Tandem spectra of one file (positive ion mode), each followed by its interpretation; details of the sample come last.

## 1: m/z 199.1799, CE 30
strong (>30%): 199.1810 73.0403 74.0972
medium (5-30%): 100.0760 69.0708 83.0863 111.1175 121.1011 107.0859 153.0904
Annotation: Ion C11H23N2O+, likely [M+H]+ of C11H22N2O; structure open. Elutes at 9.1 min.
Peak formulas, by exact mass: 69.0708 = C5H9+ (C6H14N2O lost); 73.0403 = C2H5N2O+ (C9H18 lost); 74.0972 = C4H12N+ (C7H11NO lost); 83.0863 = C6H11+ (C5H12N2O lost); 100.0760 = C5H10NO+ (C6H13N lost); 107.0859 = C8H11+ (C3H12N2O lost); 111.1175 = C8H15+ (C3H8N2O lost); 121.1011 = C9H13+ (C2H10N2O lost); 199.1810 = precursor
Possible structures for C11H22N2O [M+H]+ (probability): 3-cyclohexyl-1,1-diethylurea, CCN(CC)C(=O)NC1CCCCC1, p=10%; none of these, p=90%

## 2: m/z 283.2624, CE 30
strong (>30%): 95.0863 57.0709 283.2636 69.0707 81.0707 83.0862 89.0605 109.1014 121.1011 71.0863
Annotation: Ion formula C18H35O2+; adduct and structure open. Likely class: Fatty Acyls. Elutes at 8.0 min.
Peak formulas, by exact mass: 57.0709 = C4H9+; 69.0707 = C5H9+; 71.0863 = C5H11+; 81.0707 = C6H9+; 83.0862 = C6H11+; 95.0863 = C7H11+ (C11H24O2 lost); 109.1014 = C8H13+ (C10H22O2 lost); 121.1011 = C9H13+ (C9H22O2 lost); 283.2636 = precursor

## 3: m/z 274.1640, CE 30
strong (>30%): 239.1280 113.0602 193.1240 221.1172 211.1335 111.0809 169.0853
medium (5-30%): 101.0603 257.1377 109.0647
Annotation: Ion C13H24NO5+, likely [M+NH4]+ of C13H20O5; structure open. Elutes at 8.2 min.
Peak formulas, by exact mass: 101.0603 = C5H9O2+ (C8H15NO3 lost); 109.0647 = C7H9O+ (C6H15NO4 lost); 111.0809 = C7H11O+ (C6H13NO4 lost); 113.0602 = C6H9O2+ (C7H15NO3 lost); 211.1335 = C12H19O3+ (CH5NO2 lost); 221.1172 = C13H17O3+ (2 H2O + NH3 lost); 239.1280 = C13H19O4+ (H2O + NH3 lost)
Possible structures for C13H20O5 [M+NH4]+ (probability): CC1CC(C)(C2OC(=O)C(C)C(O)C2C)OC1=O, p=37%; CC(=O)C1(C)CC2(O)CC(C)(C(C)=O)OC2(C)O1, p=8%; none of these, p=55%

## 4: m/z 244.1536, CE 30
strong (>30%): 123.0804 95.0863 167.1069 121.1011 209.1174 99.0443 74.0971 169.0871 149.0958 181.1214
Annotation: Ion formula C12H22NO4+; adduct and structure open. Elutes at 7.7 min.
Peak formulas, by exact mass: 95.0863 = C7H11+ (C5H11NO4 lost); 99.0443 = C5H7O2+ (C7H15NO2 lost); 121.1011 = C9H13+ (C3H9NO4 lost); 123.0804 = C8H11O+ (C4H11NO3 lost); 149.0958 = C10H13O+ (C2H9NO3 lost); 167.1069 = C10H15O2+ (C2H7NO2 lost); 169.0871 = C9H13O3+ (C3H9NO lost); 209.1174 = C12H17O3+ (H2O + NH3 lost)

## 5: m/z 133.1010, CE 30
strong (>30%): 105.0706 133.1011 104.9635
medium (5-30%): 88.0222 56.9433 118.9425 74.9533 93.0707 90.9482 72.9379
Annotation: Ion formula C10H13+; adduct and structure open. Elutes at 9.1 min.
Peak formulas, by exact mass: 93.0707 = C7H9+ (C3H4 lost); 105.0706 = C8H9+ (C2H4 lost); 133.1011 = precursor

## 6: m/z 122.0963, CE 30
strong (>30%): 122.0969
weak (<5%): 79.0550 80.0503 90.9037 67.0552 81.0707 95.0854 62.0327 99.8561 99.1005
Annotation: Ion formula C8H12N+; adduct and structure open. Elutes at 8.0 min.
Peak formulas, by exact mass: 67.0552 = C5H7+ (C3H5N lost); 79.0550 = C6H7+ (C2H5N lost); 80.0503 = C5H6N+ (C3H6 lost); 81.0707 = C6H9+ (C2H3N lost); 95.0854 = C7H11+ (HCN lost); 122.0969 = precursor

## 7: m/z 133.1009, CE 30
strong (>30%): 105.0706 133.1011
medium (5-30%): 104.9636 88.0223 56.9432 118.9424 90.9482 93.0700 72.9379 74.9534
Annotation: Ion formula C10H13+; adduct and structure open. Elutes at 8.8 min.
Peak formulas, by exact mass: 93.0700 = C7H9+ (C3H4 lost); 105.0706 = C8H9+ (C2H4 lost); 133.1011 = precursor

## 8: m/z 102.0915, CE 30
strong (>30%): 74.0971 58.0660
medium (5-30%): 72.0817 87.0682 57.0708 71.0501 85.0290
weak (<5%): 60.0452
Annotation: Ion formula C5H12NO+; adduct and structure open. Elutes at 8.6 min.
Peak formulas, by exact mass: 57.0708 = C4H9+ (CH3NO lost); 58.0660 = C3H8N+ (C2H4O lost); 60.0452 = C2H6NO+ (C3H6 lost); 71.0501 = C4H7O+ (CH5N lost); 72.0817 = C4H10N+ (CH2O lost); 74.0971 = C4H12N+ (CO lost)

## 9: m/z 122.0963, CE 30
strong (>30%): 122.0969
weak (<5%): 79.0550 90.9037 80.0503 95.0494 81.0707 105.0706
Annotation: Ion formula C8H12N+; adduct and structure open. Elutes at 8.7 min.
Peak formulas, by exact mass: 79.0550 = C6H7+ (C2H5N lost); 80.0503 = C5H6N+ (C3H6 lost); 81.0707 = C6H9+ (C2H3N lost); 105.0706 = C8H9+ (NH3 lost); 122.0969 = precursor

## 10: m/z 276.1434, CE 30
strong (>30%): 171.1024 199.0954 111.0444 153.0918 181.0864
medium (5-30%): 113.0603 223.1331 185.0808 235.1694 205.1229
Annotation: Ion C12H22NO6+, likely [M+NH4]+ of C12H18O6; structure open. Elutes at 8.8 min.
Peak formulas, by exact mass: 111.0444 = C6H7O2+ (C6H15NO4 lost); 113.0603 = C6H9O2+ (C6H13NO4 lost); 153.0918 = C9H13O2+ (C3H9NO4 lost); 171.1024 = C9H15O3+ (C3H7NO3 lost); 181.0864 = C10H13O3+ (C2H9NO3 lost); 185.0808 = C9H13O4+ (C3H9NO2 lost)

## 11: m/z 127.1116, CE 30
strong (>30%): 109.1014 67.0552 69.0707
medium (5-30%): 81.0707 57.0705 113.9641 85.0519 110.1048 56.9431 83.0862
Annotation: Ion C8H15O+, likely [M+H]+ of C8H14O; structure open. Elutes at 9.3 min.
Peak formulas, by exact mass: 57.0705 = C4H9+ (C4H6O lost); 67.0552 = C5H7+ (C3H8O lost); 69.0707 = C5H9+ (C3H6O lost); 81.0707 = C6H9+ (C2H6O lost); 83.0862 = C6H11+ (C2H4O lost); 109.1014 = C8H13+ (H2O lost)
Possible structures for C8H14O [M+H]+ (probability): sulcatone, CC(=O)CCC=C(C)C, p=44%; 5-Octen-2-one, CCC=CCCC(C)=O, p=5%; 3,5-dimethylcyclohexanone, CC1CC(=O)CC(C)C1, p=4%; 5-Methyl-5-hepten-2-one, CC=C(C)CCC(C)=O, p=3%; none of these, p=44%

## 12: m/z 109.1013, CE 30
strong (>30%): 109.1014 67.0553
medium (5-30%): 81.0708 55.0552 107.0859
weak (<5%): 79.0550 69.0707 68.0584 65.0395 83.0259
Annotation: Ion formula C8H13+; adduct and structure open. Elutes at 9.2 min.
Peak formulas, by exact mass: 55.0552 = C4H7+ (C4H6 lost); 67.0553 = C5H7+ (C3H6 lost); 81.0708 = C6H9+ (C2H4 lost); 109.1014 = precursor

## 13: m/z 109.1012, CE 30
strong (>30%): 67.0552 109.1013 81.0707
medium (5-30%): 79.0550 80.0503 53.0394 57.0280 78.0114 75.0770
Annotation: Ion formula C8H13+; adduct and structure open. Elutes at 7.7 min.
Peak formulas, by exact mass: 53.0394 = C4H5+ (C4H8 lost); 67.0552 = C5H7+ (C3H6 lost); 79.0550 = C6H7+ (C2H6 lost); 81.0707 = C6H9+ (C2H4 lost); 109.1013 = precursor

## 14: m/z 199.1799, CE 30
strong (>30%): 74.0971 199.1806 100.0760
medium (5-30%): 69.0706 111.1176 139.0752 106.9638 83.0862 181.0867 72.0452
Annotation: Ion C11H23N2O+, likely [M+H]+ of C11H22N2O; structure open. Elutes at 8.0 min.
Peak formulas, by exact mass: 69.0706 = C5H9+ (C6H14N2O lost); 72.0452 = C3H6NO+ (C8H17N lost); 74.0971 = C4H12N+ (C7H11NO lost); 83.0862 = C6H11+ (C5H12N2O lost); 100.0760 = C5H10NO+ (C6H13N lost); 111.1176 = C8H15+ (C3H8N2O lost); 199.1806 = precursor
Possible structures for C11H22N2O [M+H]+ (probability): 3-cyclohexyl-1,1-diethylurea, CCN(CC)C(=O)NC1CCCCC1, p=16%; none of these, p=84%

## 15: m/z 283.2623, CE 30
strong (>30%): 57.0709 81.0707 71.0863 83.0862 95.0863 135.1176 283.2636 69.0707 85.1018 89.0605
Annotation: Ion formula C18H35O2+; adduct and structure open. Elutes at 8.4 min.
Peak formulas, by exact mass: 57.0709 = C4H9+; 69.0707 = C5H9+; 71.0863 = C5H11+; 81.0707 = C6H9+; 83.0862 = C6H11+; 85.1018 = C6H13+ (C12H22O2 lost); 95.0863 = C7H11+ (C11H24O2 lost); 135.1176 = C10H15+ (C8H20O2 lost); 283.2636 = precursor

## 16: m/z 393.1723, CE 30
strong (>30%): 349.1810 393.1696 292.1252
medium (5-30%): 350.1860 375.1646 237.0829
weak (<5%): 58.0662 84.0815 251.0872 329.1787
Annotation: C19H22F2N4O3, seen as [M+H]+. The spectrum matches Sparfloxacin, CC1CN(c2c(F)c(N)c3c(=O)c(C(=O)O)cn(C4CC4)c3c2F)CC(C)N1 (MSI level 2). Elutes at 8.6 min.
Peak formulas, by exact mass: 58.0662 = C3H8N+; 84.0815 = C5H10N+; 251.0872 = C17H12FO+ (C2H11FN4O2 lost); 292.1252 = C18H15FN3+ (CH8FNO3 lost); 375.1646 = C19H21F2N4O2+ (H2O lost)

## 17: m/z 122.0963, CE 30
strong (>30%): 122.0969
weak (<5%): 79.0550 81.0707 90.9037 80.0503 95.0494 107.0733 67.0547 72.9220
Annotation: Ion formula C8H12N+; adduct and structure open. Elutes at 7.8 min.
Peak formulas, by exact mass: 67.0547 = C5H7+ (C3H5N lost); 79.0550 = C6H7+ (C2H5N lost); 80.0503 = C5H6N+ (C3H6 lost); 81.0707 = C6H9+ (C2H3N lost); 107.0733 = C7H9N+•; 122.0969 = precursor

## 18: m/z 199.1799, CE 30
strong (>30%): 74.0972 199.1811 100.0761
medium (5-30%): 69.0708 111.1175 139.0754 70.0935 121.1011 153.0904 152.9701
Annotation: Ion C11H23N2O+, likely [M+H]+ of C11H22N2O; structure open. Likely class: Organic carbonic acids and derivatives. Elutes at 8.5 min.
Peak formulas, by exact mass: 69.0708 = C5H9+ (C6H14N2O lost); 74.0972 = C4H12N+ (C7H11NO lost); 100.0761 = C5H10NO+ (C6H13N lost); 111.1175 = C8H15+ (C3H8N2O lost); 121.1011 = C9H13+ (C2H10N2O lost); 199.1811 = precursor
Possible structures for C11H22N2O [M+H]+ (probability): 3-cyclohexyl-1,1-diethylurea, CCN(CC)C(=O)NC1CCCCC1, p=16%; none of these, p=84%

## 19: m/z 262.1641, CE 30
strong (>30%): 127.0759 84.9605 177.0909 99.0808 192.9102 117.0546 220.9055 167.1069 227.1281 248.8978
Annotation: Ion formula C12H24NO5+; adduct and structure open. Elutes at 8.6 min.
Peak formulas, by exact mass: 99.0808 = C6H11O+ (C6H13NO4 lost); 117.0546 = C5H9O3+ (C7H15NO2 lost); 127.0759 = C7H11O2+ (C5H13NO3 lost); 167.1069 = C10H15O2+ (C2H9NO3 lost); 177.0909 = C11H13O2+ (CH11NO3 lost); 227.1281 = C12H19O4+ (H2O + NH3 lost)

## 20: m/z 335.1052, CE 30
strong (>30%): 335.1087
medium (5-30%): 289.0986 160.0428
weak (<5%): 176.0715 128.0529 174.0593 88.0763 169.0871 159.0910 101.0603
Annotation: Neutral formula C16H18N2O4S ([M+H]+); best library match Penicillin G, SMILES CC1(C)SC2C(NC(=O)Cc3ccccc3)C(=O)N2C1C(=O)O. Elutes at 8.0 min.
Peak formulas, by exact mass: 128.0529 = C6H10NS+; 160.0428 = C6H10NO2S+ (C10H9NO2 lost); 174.0593 = C7H12NO2S+ (C9H7NO2 lost); 176.0715 = C10H10NO2+ (C6H9NO2S lost); 335.1087 = precursor

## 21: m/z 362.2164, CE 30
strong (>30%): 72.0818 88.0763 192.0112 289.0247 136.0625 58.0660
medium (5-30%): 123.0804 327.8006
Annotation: Ion formula C17H32NO7+; adduct and structure open. Another ion of the same compound would help confirm this. Elutes at 9.4 min.
Peak formulas, by exact mass: 58.0660 = C3H8N+; 72.0818 = C4H10N+; 88.0763 = C4H10NO+; 123.0804 = C8H11O+

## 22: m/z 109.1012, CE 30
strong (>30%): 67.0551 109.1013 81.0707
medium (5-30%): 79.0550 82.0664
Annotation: Ion formula C8H13+; adduct and structure open. Elutes at 9.0 min.
Peak formulas, by exact mass: 67.0551 = C5H7+ (C3H6 lost); 79.0550 = C6H7+ (C2H6 lost); 81.0707 = C6H9+ (C2H4 lost); 109.1013 = precursor

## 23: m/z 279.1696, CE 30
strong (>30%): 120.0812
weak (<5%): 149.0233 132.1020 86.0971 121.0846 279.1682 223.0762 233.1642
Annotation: H-Phe-Leu-OH, C15H22N2O3, [M+H]+, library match (level 2). SMILES c1ccc(CC(N)C(=O)NC(CC(C)C)C(=O)O)cc1 Alternative with the same formula: Phenylalanylisoleucine (CCC(C)C(NC(=O)C(N)Cc1ccccc1)C(=O)O). Elutes at 8.0 min.
Peak formulas, by exact mass: 86.0971 = C5H12N+ (C10H11NO3 lost); 120.0812 = C8H10N+ (C7H13NO3 lost); 132.1020 = C6H14NO2+ (C9H9NO lost); 279.1682 = precursor

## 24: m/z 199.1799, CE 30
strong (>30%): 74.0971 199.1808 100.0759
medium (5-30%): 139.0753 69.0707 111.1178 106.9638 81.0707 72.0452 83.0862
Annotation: Ion C11H23N2O+, likely [M+H]+ of C11H22N2O; structure open. Likely class: Organic carbonic acids and derivatives. Elutes at 8.4 min.
Peak formulas, by exact mass: 69.0707 = C5H9+ (C6H14N2O lost); 72.0452 = C3H6NO+ (C8H17N lost); 74.0971 = C4H12N+ (C7H11NO lost); 81.0707 = C6H9+ (C5H14N2O lost); 83.0862 = C6H11+ (C5H12N2O lost); 100.0759 = C5H10NO+ (C6H13N lost); 111.1178 = C8H15+ (C3H8N2O lost); 199.1808 = precursor
Possible structures for C11H22N2O [M+H]+ (probability): 3-cyclohexyl-1,1-diethylurea, CCN(CC)C(=O)NC1CCCCC1, p=17%; none of these, p=83%

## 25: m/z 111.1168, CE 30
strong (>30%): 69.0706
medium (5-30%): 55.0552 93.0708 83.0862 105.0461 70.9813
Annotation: Ion formula C8H15+; adduct and structure open. Elutes at 8.3 min.
Peak formulas, by exact mass: 55.0552 = C4H7+ (C4H8 lost); 69.0706 = C5H9+ (C3H6 lost); 83.0862 = C6H11+ (C2H4 lost)

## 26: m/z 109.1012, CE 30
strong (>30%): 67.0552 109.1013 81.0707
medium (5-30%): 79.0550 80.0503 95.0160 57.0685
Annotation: Ion formula C8H13+; adduct and structure open. Elutes at 8.5 min.
Peak formulas, by exact mass: 67.0552 = C5H7+ (C3H6 lost); 79.0550 = C6H7+ (C2H6 lost); 81.0707 = C6H9+ (C2H4 lost); 109.1013 = precursor

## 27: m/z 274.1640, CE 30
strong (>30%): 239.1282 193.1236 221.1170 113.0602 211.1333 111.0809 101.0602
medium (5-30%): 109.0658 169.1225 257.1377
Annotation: Ion C13H24NO5+, likely [M+NH4]+ of C13H20O5; structure open. Elutes at 7.8 min.
Peak formulas, by exact mass: 101.0602 = C5H9O2+ (C8H15NO3 lost); 109.0658 = C7H9O+ (C6H15NO4 lost); 111.0809 = C7H11O+ (C6H13NO4 lost); 113.0602 = C6H9O2+ (C7H15NO3 lost); 169.1225 = C10H17O2+ (C3H7NO3 lost); 193.1236 = C12H17O2+ (CH7NO3 lost); 211.1333 = C12H19O3+ (CH5NO2 lost); 221.1170 = C13H17O3+ (2 H2O + NH3 lost); 239.1282 = C13H19O4+ (H2O + NH3 lost)
Possible structures for C13H20O5 [M+NH4]+ (probability): CC1CC(C)(C2OC(=O)C(C)C(O)C2C)OC1=O, p=37%; CC(=O)C1(C)CC2(O)CC(C)(C(C)=O)OC2(C)O1, p=8%; none of these, p=55%

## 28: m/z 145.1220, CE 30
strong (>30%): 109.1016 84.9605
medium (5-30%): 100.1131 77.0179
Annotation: Ion C8H17O2+, likely [M+H]+ of C8H16O2; structure open. Elutes at 9.3 min.
Peak formulas, by exact mass: 109.1016 = C8H13+ (2 H2O lost)

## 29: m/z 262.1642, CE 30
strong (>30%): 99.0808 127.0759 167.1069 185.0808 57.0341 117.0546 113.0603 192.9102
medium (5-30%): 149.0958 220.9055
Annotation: Ion C12H24NO5+, likely [M+NH4]+ of C12H20O5; structure open. Elutes at 8.2 min.
Peak formulas, by exact mass: 57.0341 = C3H5O+; 99.0808 = C6H11O+ (C6H13NO4 lost); 113.0603 = C6H9O2+ (C6H15NO3 lost); 117.0546 = C5H9O3+ (C7H15NO2 lost); 127.0759 = C7H11O2+ (C5H13NO3 lost); 149.0958 = C10H13O+ (C2H11NO4 lost); 167.1069 = C10H15O2+ (C2H9NO3 lost); 185.0808 = C9H13O4+ (C3H11NO lost)

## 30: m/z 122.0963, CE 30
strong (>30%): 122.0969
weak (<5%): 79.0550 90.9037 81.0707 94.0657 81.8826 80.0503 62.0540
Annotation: Ion formula C8H12N+; adduct and structure open. Elutes at 9.3 min.
Peak formulas, by exact mass: 79.0550 = C6H7+ (C2H5N lost); 80.0503 = C5H6N+ (C3H6 lost); 81.0707 = C6H9+ (C2H3N lost); 94.0657 = C6H8N+ (C2H4 lost); 122.0969 = precursor

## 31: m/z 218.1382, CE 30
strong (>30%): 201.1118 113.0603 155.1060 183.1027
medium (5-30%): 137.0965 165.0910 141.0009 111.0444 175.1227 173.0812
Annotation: Ion C10H20NO4+, likely [M+NH4]+ of C10H16O4; structure open. Elutes at 8.2 min.
Peak formulas, by exact mass: 111.0444 = C6H7O2+ (C4H13NO2 lost); 113.0603 = C6H9O2+ (C4H11NO2 lost); 137.0965 = C9H13O+ (CH7NO3 lost); 165.0910 = C10H13O2+ (2 H2O + NH3 lost); 173.0812 = C8H13O4+ (C2H7N lost); 183.1027 = C10H15O3+ (H2O + NH3 lost); 201.1118 = C10H17O4+ (NH3 lost)

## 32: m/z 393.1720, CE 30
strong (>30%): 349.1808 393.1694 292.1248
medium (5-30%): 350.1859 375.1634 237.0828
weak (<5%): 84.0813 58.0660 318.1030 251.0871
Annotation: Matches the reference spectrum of Sparfloxacin. Formula C19H22F2N4O3, ion [M+H]+, structure c1(N2CC(C)NC(C)C2)c(F)c(N)c2c(=O)c(C(=O)O)cn(C3CC3)c2c1F. Elutes at 8.8 min.
Peak formulas, by exact mass: 58.0660 = C3H8N+; 84.0813 = C5H10N+; 251.0871 = C17H12FO+ (C2H11FN4O2 lost); 292.1248 = C18H15FN3+ (CH8FNO3 lost); 375.1634 = C19H21F2N4O2+ (H2O lost)

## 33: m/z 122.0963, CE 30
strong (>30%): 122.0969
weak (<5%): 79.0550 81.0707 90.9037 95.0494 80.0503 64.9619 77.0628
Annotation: Ion formula C8H12N+; adduct and structure open. Elutes at 8.9 min.
Peak formulas, by exact mass: 79.0550 = C6H7+ (C2H5N lost); 80.0503 = C5H6N+ (C3H6 lost); 81.0707 = C6H9+ (C2H3N lost); 122.0969 = precursor

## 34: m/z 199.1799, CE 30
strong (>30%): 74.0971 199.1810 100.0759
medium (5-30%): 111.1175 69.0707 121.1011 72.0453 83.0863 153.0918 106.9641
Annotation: Ion C11H23N2O+, likely [M+H]+ of C11H22N2O; structure open. Elutes at 8.7 min.
Peak formulas, by exact mass: 69.0707 = C5H9+ (C6H14N2O lost); 72.0453 = C3H6NO+ (C8H17N lost); 74.0971 = C4H12N+ (C7H11NO lost); 83.0863 = C6H11+ (C5H12N2O lost); 100.0759 = C5H10NO+ (C6H13N lost); 111.1175 = C8H15+ (C3H8N2O lost); 121.1011 = C9H13+ (C2H10N2O lost); 199.1810 = precursor
Possible structures for C11H22N2O [M+H]+ (probability): 3-cyclohexyl-1,1-diethylurea, CCN(CC)C(=O)NC1CCCCC1, p=16%; none of these, p=84%

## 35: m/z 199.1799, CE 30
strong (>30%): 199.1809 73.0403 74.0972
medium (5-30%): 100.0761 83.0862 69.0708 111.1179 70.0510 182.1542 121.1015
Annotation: Ion C11H23N2O+, likely [M+H]+ of C11H22N2O; structure open. Elutes at 9.2 min.
Peak formulas, by exact mass: 69.0708 = C5H9+ (C6H14N2O lost); 73.0403 = C2H5N2O+ (C9H18 lost); 74.0972 = C4H12N+ (C7H11NO lost); 83.0862 = C6H11+ (C5H12N2O lost); 100.0761 = C5H10NO+ (C6H13N lost); 111.1179 = C8H15+ (C3H8N2O lost); 121.1015 = C9H13+ (C2H10N2O lost); 182.1542 = C11H20NO+ (NH3 lost); 199.1809 = precursor
Possible structures for C11H22N2O [M+H]+ (probability): 3-cyclohexyl-1,1-diethylurea, CCN(CC)C(=O)NC1CCCCC1, p=10%; none of these, p=90%

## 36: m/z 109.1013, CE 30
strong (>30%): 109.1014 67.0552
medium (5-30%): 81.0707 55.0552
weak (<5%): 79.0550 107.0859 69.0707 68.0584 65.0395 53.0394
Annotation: Ion formula C8H13+; adduct and structure open. Elutes at 9.4 min.
Peak formulas, by exact mass: 55.0552 = C4H7+ (C4H6 lost); 67.0552 = C5H7+ (C3H6 lost); 79.0550 = C6H7+ (C2H6 lost); 81.0707 = C6H9+ (C2H4 lost); 109.1014 = precursor

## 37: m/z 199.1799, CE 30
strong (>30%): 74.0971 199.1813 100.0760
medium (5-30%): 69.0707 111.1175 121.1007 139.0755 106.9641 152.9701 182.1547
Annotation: Ion C11H23N2O+, likely [M+H]+ of C11H22N2O; structure open. Elutes at 8.2 min.
Peak formulas, by exact mass: 69.0707 = C5H9+ (C6H14N2O lost); 74.0971 = C4H12N+ (C7H11NO lost); 100.0760 = C5H10NO+ (C6H13N lost); 111.1175 = C8H15+ (C3H8N2O lost); 121.1007 = C9H13+ (C2H10N2O lost); 182.1547 = C11H20NO+ (NH3 lost); 199.1813 = precursor
Possible structures for C11H22N2O [M+H]+ (probability): 3-cyclohexyl-1,1-diethylurea, CCN(CC)C(=O)NC1CCCCC1, p=16%; none of these, p=84%

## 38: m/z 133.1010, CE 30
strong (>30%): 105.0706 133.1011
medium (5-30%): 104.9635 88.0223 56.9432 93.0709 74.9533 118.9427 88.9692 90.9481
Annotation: Ion formula C10H13+; adduct and structure open. Elutes at 9.3 min.
Peak formulas, by exact mass: 93.0709 = C7H9+ (C3H4 lost); 105.0706 = C8H9+ (C2H4 lost); 133.1011 = precursor

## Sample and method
Organism: Homo sapiens
MS platform: Agilent 6545 QTOF
Preparation in this study: Cells washed with PBS, extracted with ice-cold 80% methanol by freeze-thaw cycles, lyophilized; reversed-phase C18 LC with Agilent 6545 QTOF, m/z 100-1200, DDA MS/MS.
Genotype: control (empty vector)
Strain: MDA-MB-231
Material: breast cancer cells
Extract: 80% methanol
Sample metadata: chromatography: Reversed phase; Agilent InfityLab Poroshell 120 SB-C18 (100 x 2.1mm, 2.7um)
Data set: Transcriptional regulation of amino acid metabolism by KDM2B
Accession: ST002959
